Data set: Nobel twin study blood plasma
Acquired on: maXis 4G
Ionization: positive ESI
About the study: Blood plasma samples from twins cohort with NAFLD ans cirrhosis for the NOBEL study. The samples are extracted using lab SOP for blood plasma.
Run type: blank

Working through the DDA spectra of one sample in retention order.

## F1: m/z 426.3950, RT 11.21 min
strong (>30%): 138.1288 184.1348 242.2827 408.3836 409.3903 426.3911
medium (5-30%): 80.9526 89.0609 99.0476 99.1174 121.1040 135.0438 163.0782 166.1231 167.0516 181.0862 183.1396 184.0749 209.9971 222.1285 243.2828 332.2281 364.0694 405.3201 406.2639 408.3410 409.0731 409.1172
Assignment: Ion formula C26H52NO3+; adduct and structure open. (p = 0.96).
Peak assignments: m/z 99.1174 C7H15+; m/z 166.1231 C10H16NO+; m/z 408.3836 C26H50NO2+ loss of H2O; m/z 426.3911 C26H52NO3+ precursor

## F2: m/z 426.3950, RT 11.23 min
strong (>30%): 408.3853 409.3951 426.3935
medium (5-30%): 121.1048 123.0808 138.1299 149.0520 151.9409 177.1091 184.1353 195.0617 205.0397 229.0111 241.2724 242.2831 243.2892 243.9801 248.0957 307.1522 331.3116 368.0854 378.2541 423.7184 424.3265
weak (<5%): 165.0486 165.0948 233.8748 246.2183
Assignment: Ion formula C26H52NO3+; adduct and structure open. (p = 0.93).
Peak assignments: m/z 123.0808 C8H11O+; m/z 242.2831 C16H36N+ loss of C10H16O3; m/z 408.3853 C26H50NO2+ loss of H2O; m/z 426.3935 C26H52NO3+ precursor

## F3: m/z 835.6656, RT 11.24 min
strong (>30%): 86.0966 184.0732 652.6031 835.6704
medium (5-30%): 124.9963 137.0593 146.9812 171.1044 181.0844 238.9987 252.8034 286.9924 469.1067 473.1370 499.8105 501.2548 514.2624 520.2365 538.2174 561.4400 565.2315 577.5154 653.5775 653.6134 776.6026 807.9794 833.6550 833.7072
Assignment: Ion formula C47H93N2NaO6P+; adduct and structure open. Class: Sphingolipids. Another ion of the same compound would help confirm this. (p = 0.93).
Peak assignments: m/z 86.0966 C5H12N+; m/z 124.9963 C2H2N2NaO3+; m/z 137.0593 C8H9O2+; m/z 146.9812 C2H5NaO4P+; m/z 181.0844 C8H14NaO3+; m/z 835.6704 C47H93N2NaO6P+ precursor

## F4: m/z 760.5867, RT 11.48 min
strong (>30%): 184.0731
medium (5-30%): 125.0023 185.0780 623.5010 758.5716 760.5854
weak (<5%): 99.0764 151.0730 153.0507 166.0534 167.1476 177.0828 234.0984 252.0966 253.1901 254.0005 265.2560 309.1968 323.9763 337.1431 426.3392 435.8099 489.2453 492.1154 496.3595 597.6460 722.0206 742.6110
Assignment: PC 34:1, C42H82NO8P, [M+H]+; phosphatidylcholine by its class-specific fragments.
Peak assignments: m/z 184.0731 C5H15NO4P+; m/z 760.5854 C42H83NO8P+ precursor

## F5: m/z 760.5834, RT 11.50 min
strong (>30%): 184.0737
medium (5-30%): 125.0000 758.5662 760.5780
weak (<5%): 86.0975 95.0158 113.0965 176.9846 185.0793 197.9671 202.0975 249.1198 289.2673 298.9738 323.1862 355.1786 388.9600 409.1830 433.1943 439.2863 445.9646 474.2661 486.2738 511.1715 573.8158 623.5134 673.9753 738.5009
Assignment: phosphatidylcholine; PC 34:1; C42H82NO8P; [M+H]+.
Peak assignments: m/z 125.0000 C2H6O4P+; m/z 184.0737 C5H15NO4P+; m/z 760.5780 C42H83NO8P+ precursor

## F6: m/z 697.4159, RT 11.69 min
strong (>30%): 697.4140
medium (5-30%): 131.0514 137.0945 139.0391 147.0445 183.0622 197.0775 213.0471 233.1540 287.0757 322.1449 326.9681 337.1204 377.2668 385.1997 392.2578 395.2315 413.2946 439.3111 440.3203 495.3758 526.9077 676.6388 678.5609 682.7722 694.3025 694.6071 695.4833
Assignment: Not annotated.

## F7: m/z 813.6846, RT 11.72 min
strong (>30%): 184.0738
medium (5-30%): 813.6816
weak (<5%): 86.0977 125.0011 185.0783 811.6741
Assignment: Level 3: SM 42:2;O2 | C47H93N2O6P | [M+H]+.
Peak assignments: m/z 184.0738 C5H15NO4P+

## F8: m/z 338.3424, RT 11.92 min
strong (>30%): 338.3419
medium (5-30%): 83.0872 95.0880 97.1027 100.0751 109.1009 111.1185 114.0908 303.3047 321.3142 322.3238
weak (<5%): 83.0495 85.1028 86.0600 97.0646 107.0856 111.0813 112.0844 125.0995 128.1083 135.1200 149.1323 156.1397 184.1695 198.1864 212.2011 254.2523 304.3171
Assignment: Ion C22H44NO+, likely [M+H]+ of C22H43NO; structure open. Class: Fatty Acyls. (p = 0.94).
Peak assignments: m/z 83.0495 C5H7O+; m/z 86.0600 C4H8NO+; m/z 97.0646 C6H9O+; m/z 100.0751 C5H10NO+; m/z 107.0856 C8H11+; m/z 109.1009 C8H13+; m/z 111.0813 C7H11O+; m/z 114.0908 C6H12NO+; m/z 149.1323 C11H17+ loss of C11H27NO; m/z 184.1695 C11H22NO+ loss of C11H22; m/z 212.2011 C13H26NO+ loss of C9H18; m/z 303.3047 C22H39+ loss of H2O + NH3; m/z 321.3142 C22H41O+ loss of NH3; m/z 338.3419 C22H44NO+ precursor

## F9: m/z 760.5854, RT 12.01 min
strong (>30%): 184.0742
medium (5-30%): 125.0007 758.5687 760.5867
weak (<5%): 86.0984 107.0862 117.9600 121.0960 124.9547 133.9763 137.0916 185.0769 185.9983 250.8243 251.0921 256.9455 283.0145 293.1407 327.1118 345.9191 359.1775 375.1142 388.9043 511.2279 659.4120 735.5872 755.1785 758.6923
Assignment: [M+H]+ of PC 34:1, C42H82NO8P (rule-based lipid annotation).
Peak assignments: m/z 125.0007 C2H6O4P+; m/z 184.0742 C5H15NO4P+; m/z 760.5867 C42H83NO8P+ precursor

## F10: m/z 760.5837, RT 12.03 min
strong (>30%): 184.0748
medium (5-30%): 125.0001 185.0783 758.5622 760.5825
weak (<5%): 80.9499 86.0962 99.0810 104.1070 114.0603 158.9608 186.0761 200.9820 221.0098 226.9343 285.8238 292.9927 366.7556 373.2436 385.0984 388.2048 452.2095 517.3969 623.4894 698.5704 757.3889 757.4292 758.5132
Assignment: Fragments are those of a phosphatidylcholine. Mass fits PC 34:1, C42H82NO8P, as [M+H]+.
Peak assignments: m/z 125.0001 C2H6O4P+; m/z 184.0748 C12H10NO+; m/z 760.5825 C42H83NO8P+ precursor

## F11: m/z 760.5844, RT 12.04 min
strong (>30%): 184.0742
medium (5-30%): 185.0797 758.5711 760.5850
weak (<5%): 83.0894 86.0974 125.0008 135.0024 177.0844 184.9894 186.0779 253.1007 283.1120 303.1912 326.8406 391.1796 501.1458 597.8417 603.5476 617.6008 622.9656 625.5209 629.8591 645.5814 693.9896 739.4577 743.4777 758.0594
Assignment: Fragments are those of a phosphatidylcholine. Mass fits PC 34:1, C42H82NO8P, as [M+H]+.
Peak assignments: m/z 184.0742 C5H15NO4P+; m/z 760.5850 C42H83NO8P+ precursor

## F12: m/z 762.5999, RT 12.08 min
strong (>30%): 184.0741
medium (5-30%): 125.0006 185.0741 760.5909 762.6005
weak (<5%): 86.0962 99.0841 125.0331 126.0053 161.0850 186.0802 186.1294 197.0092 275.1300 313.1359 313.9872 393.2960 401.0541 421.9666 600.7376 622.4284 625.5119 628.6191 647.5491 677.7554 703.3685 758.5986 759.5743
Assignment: Level 3: PC 34:0 | C42H84NO8P | [M+H]+.
Peak assignments: m/z 125.0006 C2H6O4P+; m/z 184.0741 C5H15NO4P+; m/z 762.6005 C42H85NO8P+ precursor
